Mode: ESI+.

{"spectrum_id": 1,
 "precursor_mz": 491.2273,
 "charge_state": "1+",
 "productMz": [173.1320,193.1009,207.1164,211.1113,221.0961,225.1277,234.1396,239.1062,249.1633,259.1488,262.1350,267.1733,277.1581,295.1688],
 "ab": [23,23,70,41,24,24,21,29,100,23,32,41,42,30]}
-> Ion C26H35O9+, likely [M+H]+ of C26H34O9; structure open. Confidence 0.88. Retention 3.2 min.
Fragment ions: 295.1688 C20H23O2+ | 277.1581 C20H21O+ | 267.1733 C19H23O+ | 262.1350 C19H18O+• | 259.1488 C20H19+ | 249.1633 C19H21+ | 239.1062 C16H15O2+ | 234.1396 C18H18+• | 225.1277 C16H17O+ | 221.0961 C16H13O+ | 211.1113 C15H15O+ | 207.1164 C16H15+ | 193.1009 C15H13+ | 173.1320 C13H17+

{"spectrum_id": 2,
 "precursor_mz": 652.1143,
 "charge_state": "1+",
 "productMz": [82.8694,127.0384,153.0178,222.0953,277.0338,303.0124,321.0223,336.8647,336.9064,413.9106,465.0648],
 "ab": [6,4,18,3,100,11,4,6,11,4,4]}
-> C27H22O18, [M+NH4]+: Corilagin or an isomer (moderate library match). O=C(OC1OC2COC(=O)c3cc(O)c(O)c(O)c3-c3c(cc(O)c(O)c3O)C(=O)OC(C2O)C1O)c1cc(O)c(O)c(O)c1. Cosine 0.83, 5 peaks. Retention 3.3 min.
Fragment ions: 465.0648 C20H17O13+ | 277.0338 C13H9O7+ | 127.0384 C6H7O3+

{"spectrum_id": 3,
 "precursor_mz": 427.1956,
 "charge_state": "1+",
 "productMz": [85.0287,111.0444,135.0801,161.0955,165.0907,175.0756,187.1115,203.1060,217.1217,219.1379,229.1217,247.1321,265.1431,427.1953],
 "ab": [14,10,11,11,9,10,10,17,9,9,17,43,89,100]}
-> Ion C21H31O9+, likely [M+H]+ of C21H30O9; structure open. Confidence 0.91. Retention 3.4 min.
Fragment ions: 427.1953 C21H31O9+ (precursor) | 265.1431 C15H21O4+ | 247.1321 C15H19O3+ | 229.1217 C15H17O2+ | 219.1379 C14H19O2+ | 217.1217 C14H17O2+ | 203.1060 C13H15O2+ | 187.1115 C13H15O+ | 175.0756 C11H11O2+ | 165.0907 C10H13O2+ | 161.0955 C11H13O+ | 135.0801 C9H11O+ | 111.0444 C6H7O2+ | 85.0287 C4H5O2+

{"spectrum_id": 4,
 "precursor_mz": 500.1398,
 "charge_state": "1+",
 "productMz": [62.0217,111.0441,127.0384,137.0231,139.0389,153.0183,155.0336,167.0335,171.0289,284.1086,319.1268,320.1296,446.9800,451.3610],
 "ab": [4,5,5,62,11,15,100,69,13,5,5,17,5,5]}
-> Ion C21H26NO13+, likely [M+NH4]+ of C21H22O13; structure open. Confidence 0.96. Retention 3.4 min.
Candidates for C21H22O13 [M+NH4]+, with the chance of each: 15% O=C(O)Cc1c(O)cc(OC2OC(CO)C(O)C(O)C2O)cc1OC(=O)c1ccc(O)c(O)c1 | 4% O=C(O)Cc1c(O)cc(O)cc1OC1OC(COC(=O)c2ccc(O)c(O)c2)C(O)C(O)C1O (in silico) | 81% something else
Fragment ions: 171.0289 C7H7O5+ | 167.0335 C8H7O4+ | 155.0336 C7H7O4+ | 153.0183 C7H5O4+ | 139.0389 C7H7O3+ | 137.0231 C7H5O3+ | 127.0384 C6H7O3+ | 111.0441 C6H7O2+

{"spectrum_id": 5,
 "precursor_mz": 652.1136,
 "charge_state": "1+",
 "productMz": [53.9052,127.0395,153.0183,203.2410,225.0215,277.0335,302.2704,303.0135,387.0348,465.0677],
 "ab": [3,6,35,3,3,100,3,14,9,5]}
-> Ion C27H26NO18+, likely [M+NH4]+ of C27H22O18; structure open. Likely class: Tannins. Confidence 0.98. Retention 3.4 min.
Candidates for C27H22O18 [M+NH4]+, with the chance of each: 10% Strictinin, O=C(OC1OC2COC(=O)c3cc(O)c(O)c(O)c3-c3c(cc(O)c(O)c3O)C(=O)OC2C(O)C1O)c1cc(O)c(O)c(O)c1 | 5% sanguiin h4, O=C(OC1OC(CO)C(O)C2OC(=O)c3cc(O)c(O)c(O)c3-c3c(cc(O)c(O)c3O)C(=O)OC12)c1cc(O)c(O)c(O)c1 | 4% O=C(OC1C(O)OC2COC(=O)c3cc(O)c(O)c(O)c3-c3c(cc(O)c(O)c3O)C(=O)OC2C1O)c1cc(O)c(O)c(O)c1 | 4% Hippomannin A, O=CC(OC(=O)c1cc(O)c(O)c(O)c1)C(O)C1OC(=O)c2cc(O)c(O)c(O)c2-c2c(cc(O)c(O)c2O)C(=O)OCC1O | 77% something else
Fragment ions: 465.0677 C20H17O13+ | 387.0348 C18H11O10+ | 277.0335 C13H9O7+ | 153.0183 C7H5O4+ | 127.0395 C6H7O3+

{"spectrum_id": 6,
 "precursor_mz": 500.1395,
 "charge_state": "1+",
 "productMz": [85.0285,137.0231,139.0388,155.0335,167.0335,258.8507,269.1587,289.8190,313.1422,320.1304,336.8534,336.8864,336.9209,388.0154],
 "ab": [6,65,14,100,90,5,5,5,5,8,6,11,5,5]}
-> Ion C21H26NO13+, likely [M+NH4]+ of C21H22O13; structure open. Confidence 0.97. Retention 3.4 min.
Candidates for C21H22O13 [M+NH4]+, with the chance of each: 15% O=C(O)Cc1c(O)cc(OC2OC(CO)C(O)C(O)C2O)cc1OC(=O)c1ccc(O)c(O)c1 | 4% O=C(O)Cc1c(O)cc(O)cc1OC1OC(COC(=O)c2ccc(O)c(O)c2)C(O)C(O)C1O (in silico) | 81% something else
Fragment ions: 388.0154 C13H10NO13+ | 313.1422 C19H21O4+ | 167.0335 C8H7O4+ | 155.0335 C7H7O4+ | 139.0388 C7H7O3+ | 137.0231 C7H5O3+ | 85.0285 C4H5O2+

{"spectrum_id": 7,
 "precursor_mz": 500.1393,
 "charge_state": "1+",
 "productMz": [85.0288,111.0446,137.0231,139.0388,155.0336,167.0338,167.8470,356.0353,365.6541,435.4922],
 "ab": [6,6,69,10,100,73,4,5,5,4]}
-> Ion C21H26NO13+, likely [M+NH4]+ of C21H22O13; structure open. Confidence 0.99. Retention 3.4 min.
Candidates for C21H22O13 [M+NH4]+, with the chance of each: 15% O=C(O)Cc1c(O)cc(OC2OC(CO)C(O)C(O)C2O)cc1OC(=O)c1ccc(O)c(O)c1 | 4% O=C(O)Cc1c(O)cc(O)cc1OC1OC(COC(=O)c2ccc(O)c(O)c2)C(O)C(O)C1O (in silico) | 81% something else
Fragment ions: 167.0338 C8H7O4+ | 155.0336 C7H7O4+ | 139.0388 C7H7O3+ | 137.0231 C7H5O3+ | 111.0446 C6H7O2+ | 85.0288 C4H5O2+

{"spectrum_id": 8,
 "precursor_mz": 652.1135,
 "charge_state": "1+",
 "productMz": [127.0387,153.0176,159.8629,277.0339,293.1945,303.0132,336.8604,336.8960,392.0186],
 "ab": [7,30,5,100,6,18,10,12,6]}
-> Ion C27H26NO18+, likely [M+NH4]+ of C27H22O18; structure open. Likely class: Tannins. Confidence 0.97. Retention 3.5 min.
Candidates for C27H22O18 [M+NH4]+, with the chance of each: 10% Strictinin, O=C(OC1OC2COC(=O)c3cc(O)c(O)c(O)c3-c3c(cc(O)c(O)c3O)C(=O)OC2C(O)C1O)c1cc(O)c(O)c(O)c1 | 5% sanguiin h4, O=C(OC1OC(CO)C(O)C2OC(=O)c3cc(O)c(O)c(O)c3-c3c(cc(O)c(O)c3O)C(=O)OC12)c1cc(O)c(O)c(O)c1 | 4% O=C(OC1C(O)OC2COC(=O)c3cc(O)c(O)c(O)c3-c3c(cc(O)c(O)c3O)C(=O)OC2C1O)c1cc(O)c(O)c(O)c1 | 4% Hippomannin A, O=CC(OC(=O)c1cc(O)c(O)c(O)c1)C(O)C1OC(=O)c2cc(O)c(O)c(O)c2-c2c(cc(O)c(O)c2O)C(=O)OCC1O | 77% something else
Fragment ions: 277.0339 C13H9O7+ | 153.0176 C7H5O4+ | 127.0387 C6H7O3+

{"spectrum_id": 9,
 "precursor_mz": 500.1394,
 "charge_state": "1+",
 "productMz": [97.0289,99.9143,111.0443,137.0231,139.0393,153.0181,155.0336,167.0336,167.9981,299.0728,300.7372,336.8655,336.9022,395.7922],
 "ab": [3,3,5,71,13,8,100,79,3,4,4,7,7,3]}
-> Ion C21H26NO13+, likely [M+NH4]+ of C21H22O13; structure open. Confidence 0.98. Retention 3.5 min.
Candidates for C21H22O13 [M+NH4]+, with the chance of each: 15% O=C(O)Cc1c(O)cc(OC2OC(CO)C(O)C(O)C2O)cc1OC(=O)c1ccc(O)c(O)c1 | 4% O=C(O)Cc1c(O)cc(O)cc1OC1OC(COC(=O)c2ccc(O)c(O)c2)C(O)C(O)C1O (in silico) | 81% something else
Fragment ions: 167.0336 C8H7O4+ | 155.0336 C7H7O4+ | 153.0181 C7H5O4+ | 139.0393 C7H7O3+ | 137.0231 C7H5O3+ | 111.0443 C6H7O2+

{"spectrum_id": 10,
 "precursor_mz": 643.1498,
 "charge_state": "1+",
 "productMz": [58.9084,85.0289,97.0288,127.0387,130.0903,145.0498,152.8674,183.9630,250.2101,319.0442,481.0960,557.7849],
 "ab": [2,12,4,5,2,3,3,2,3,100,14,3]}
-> Myricetin 3,3'-digalactoside, O=c1c(OC2OC(CO)C(O)C(O)C2O)c(-c2cc(O)c(O)c(OC3OC(CO)C(O)C(O)C3O)c2)oc2cc(O)cc(O)c12 or a close isomer (C27H30O18, [M+H]+). Likely class: Flavonoids. Confidence 0.92. Retention 3.5 min.
Fragment ions: 481.0960 C21H21O13+ | 319.0442 C15H11O8+ | 127.0387 C6H7O3+ | 85.0289 C4H5O2+

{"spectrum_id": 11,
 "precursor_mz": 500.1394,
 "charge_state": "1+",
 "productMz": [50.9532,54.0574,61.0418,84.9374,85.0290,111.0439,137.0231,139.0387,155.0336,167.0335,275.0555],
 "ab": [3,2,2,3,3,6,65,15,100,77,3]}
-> Ion C21H26NO13+, likely [M+NH4]+ of C21H22O13; structure open. Confidence 0.99. Retention 3.5 min.
Candidates for C21H22O13 [M+NH4]+, with the chance of each: 15% O=C(O)Cc1c(O)cc(OC2OC(CO)C(O)C(O)C2O)cc1OC(=O)c1ccc(O)c(O)c1 | 4% O=C(O)Cc1c(O)cc(O)cc1OC1OC(COC(=O)c2ccc(O)c(O)c2)C(O)C(O)C1O (in silico) | 81% something else
Fragment ions: 167.0335 C8H7O4+ | 155.0336 C7H7O4+ | 139.0387 C7H7O3+ | 137.0231 C7H5O3+ | 111.0439 C6H7O2+

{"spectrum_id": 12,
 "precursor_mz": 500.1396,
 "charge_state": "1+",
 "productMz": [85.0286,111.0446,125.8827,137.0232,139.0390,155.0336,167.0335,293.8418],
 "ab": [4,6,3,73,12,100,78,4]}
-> Ion C21H26NO13+, likely [M+NH4]+ of C21H22O13; structure open. Confidence 0.99. Retention 3.5 min.
Candidates for C21H22O13 [M+NH4]+, with the chance of each: 15% O=C(O)Cc1c(O)cc(OC2OC(CO)C(O)C(O)C2O)cc1OC(=O)c1ccc(O)c(O)c1 | 4% O=C(O)Cc1c(O)cc(O)cc1OC1OC(COC(=O)c2ccc(O)c(O)c2)C(O)C(O)C1O (in silico) | 81% something else
Fragment ions: 167.0335 C8H7O4+ | 155.0336 C7H7O4+ | 139.0390 C7H7O3+ | 137.0232 C7H5O3+ | 111.0446 C6H7O2+

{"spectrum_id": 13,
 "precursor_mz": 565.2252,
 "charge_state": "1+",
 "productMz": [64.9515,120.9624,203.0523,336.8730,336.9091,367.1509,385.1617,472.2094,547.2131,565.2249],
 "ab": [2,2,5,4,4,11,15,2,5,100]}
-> Ion C26H38NaO12+, likely [M+Na]+ of C26H38O12; structure open. Likely class: Prenol lipids. Confidence 0.96. Retention 3.5 min.
Fragment ions: 565.2249 C26H38NaO12+ (precursor) | 547.2131 C26H36NaO11+ (loss of H2O) | 472.2094 C26H32O8+• | 385.1617 C20H26NaO6+ | 367.1509 C20H24NaO5+ | 203.0523 C6H12NaO6+

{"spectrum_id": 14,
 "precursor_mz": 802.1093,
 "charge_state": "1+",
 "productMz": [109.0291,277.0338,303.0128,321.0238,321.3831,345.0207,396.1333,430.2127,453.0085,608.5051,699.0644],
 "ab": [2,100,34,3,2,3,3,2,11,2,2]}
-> Ion C34H28NO22+, likely [M+NH4]+ of C34H24O22; structure open. Likely class: Tannins. Confidence 0.95. Retention 3.5 min.
Candidates for C34H24O22 [M+NH4]+, with the chance of each: 53% Pedunculagin, O=C1OCC2OC(O)C3OC(=O)c4cc(O)c(O)c(O)c4-c4c(cc(O)c(O)c4O)C(=O)OC3C2OC(=O)c2cc(O)c(O)c(O)c2-c2c1cc(O)c(O)c2O | 8% Casuariin, O=C1OCC(O)C(C2OC(=O)c3cc(O)c(O)c(O)c3-c3c(O)c(O)c(O)c4c3C(=O)OC2C4O)OC(=O)c2cc(O)c(O)c(O)c2-c2c1cc(O)c(O)c2O | 39% something else
Fragment ions: 277.0338 C13H9O7+

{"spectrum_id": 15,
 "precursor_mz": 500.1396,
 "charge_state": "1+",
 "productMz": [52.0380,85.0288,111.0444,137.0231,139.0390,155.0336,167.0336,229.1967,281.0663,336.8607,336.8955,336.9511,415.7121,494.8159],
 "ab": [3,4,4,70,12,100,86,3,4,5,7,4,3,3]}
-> Ion C21H26NO13+, likely [M+NH4]+ of C21H22O13; structure open. Confidence 0.98. Retention 3.5 min.
Candidates for C21H22O13 [M+NH4]+, with the chance of each: 15% O=C(O)Cc1c(O)cc(OC2OC(CO)C(O)C(O)C2O)cc1OC(=O)c1ccc(O)c(O)c1 | 4% O=C(O)Cc1c(O)cc(O)cc1OC1OC(COC(=O)c2ccc(O)c(O)c2)C(O)C(O)C1O (in silico) | 81% something else
Fragment ions: 167.0336 C8H7O4+ | 155.0336 C7H7O4+ | 139.0390 C7H7O3+ | 137.0231 C7H5O3+ | 111.0444 C6H7O2+

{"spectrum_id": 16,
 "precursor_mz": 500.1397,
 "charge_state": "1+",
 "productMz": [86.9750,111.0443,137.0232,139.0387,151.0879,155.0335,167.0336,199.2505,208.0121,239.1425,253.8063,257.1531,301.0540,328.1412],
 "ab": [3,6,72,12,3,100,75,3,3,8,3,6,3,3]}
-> Ion C21H26NO13+, likely [M+NH4]+ of C21H22O13; structure open. Confidence 0.98. Retention 3.6 min.
Candidates for C21H22O13 [M+NH4]+, with the chance of each: 15% O=C(O)Cc1c(O)cc(OC2OC(CO)C(O)C(O)C2O)cc1OC(=O)c1ccc(O)c(O)c1 | 4% O=C(O)Cc1c(O)cc(O)cc1OC1OC(COC(=O)c2ccc(O)c(O)c2)C(O)C(O)C1O (in silico) | 81% something else
Fragment ions: 257.1531 C17H21O2+ | 239.1425 C17H19O+ | 167.0336 C8H7O4+ | 155.0335 C7H7O4+ | 139.0387 C7H7O3+ | 137.0232 C7H5O3+ | 111.0443 C6H7O2+

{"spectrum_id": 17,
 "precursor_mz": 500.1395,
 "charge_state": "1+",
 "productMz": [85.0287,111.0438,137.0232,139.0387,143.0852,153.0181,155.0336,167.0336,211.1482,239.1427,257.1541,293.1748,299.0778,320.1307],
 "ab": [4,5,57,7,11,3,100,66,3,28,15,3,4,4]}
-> Ion C21H26NO13+, likely [M+NH4]+ of C21H22O13; structure open. Confidence 0.96. Retention 3.6 min.
Candidates for C21H22O13 [M+NH4]+, with the chance of each: 15% O=C(O)Cc1c(O)cc(OC2OC(CO)C(O)C(O)C2O)cc1OC(=O)c1ccc(O)c(O)c1 | 4% O=C(O)Cc1c(O)cc(O)cc1OC1OC(COC(=O)c2ccc(O)c(O)c2)C(O)C(O)C1O (in silico) | 81% something else
Fragment ions: 257.1541 C17H21O2+ | 239.1427 C17H19O+ | 167.0336 C8H7O4+ | 155.0336 C7H7O4+ | 143.0852 C11H11+ | 139.0387 C7H7O3+ | 137.0232 C7H5O3+ | 111.0438 C6H7O2+ | 85.0287 C4H5O2+

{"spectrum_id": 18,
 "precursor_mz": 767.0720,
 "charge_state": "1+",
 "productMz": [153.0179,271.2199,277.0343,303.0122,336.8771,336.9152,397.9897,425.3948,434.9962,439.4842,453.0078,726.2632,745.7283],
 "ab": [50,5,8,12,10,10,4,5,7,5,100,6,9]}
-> Composition C34H23O21+; not identified further. Confidence 0.94. Retention 3.6 min.
Fragment ions: 336.9152 C4HO18+ | 277.0343 C13H9O7+ | 153.0179 C7H5O4+

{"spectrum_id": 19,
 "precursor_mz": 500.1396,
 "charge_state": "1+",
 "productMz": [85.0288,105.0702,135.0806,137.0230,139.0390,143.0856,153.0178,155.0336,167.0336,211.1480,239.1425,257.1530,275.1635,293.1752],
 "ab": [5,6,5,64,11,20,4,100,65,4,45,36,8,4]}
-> Ion C21H26NO13+, likely [M+NH4]+ of C21H22O13; structure open. Confidence 0.94. Retention 3.6 min.
Candidates for C21H22O13 [M+NH4]+, with the chance of each: 14% O=C(O)Cc1c(O)cc(OC2OC(CO)C(O)C(O)C2O)cc1OC(=O)c1ccc(O)c(O)c1 | 4% O=C(O)Cc1c(O)cc(O)cc1OC1OC(COC(=O)c2ccc(O)c(O)c2)C(O)C(O)C1O (in silico) | 82% something else
Fragment ions: 275.1635 C17H23O3+ | 257.1530 C17H21O2+ | 239.1425 C17H19O+ | 211.1480 C16H19+ | 167.0336 C8H7O4+ | 155.0336 C7H7O4+ | 153.0178 C7H5O4+ | 143.0856 C11H11+ | 139.0390 C7H7O3+ | 137.0230 C7H5O3+ | 135.0806 C9H11O+ | 105.0702 C8H9+ | 85.0288 C4H5O2+

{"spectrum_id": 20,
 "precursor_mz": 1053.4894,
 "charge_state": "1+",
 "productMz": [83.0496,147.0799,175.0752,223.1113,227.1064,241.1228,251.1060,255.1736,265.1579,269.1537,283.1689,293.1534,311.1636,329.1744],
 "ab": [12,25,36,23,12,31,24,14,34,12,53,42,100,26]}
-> Not annotated. Retention 3.6 min.

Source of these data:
Source: Euphorbia jansenvillensis
Acquired on: Orbitrap Fusion
Material: stem
Setting: botanical garden, adult live plants
Study: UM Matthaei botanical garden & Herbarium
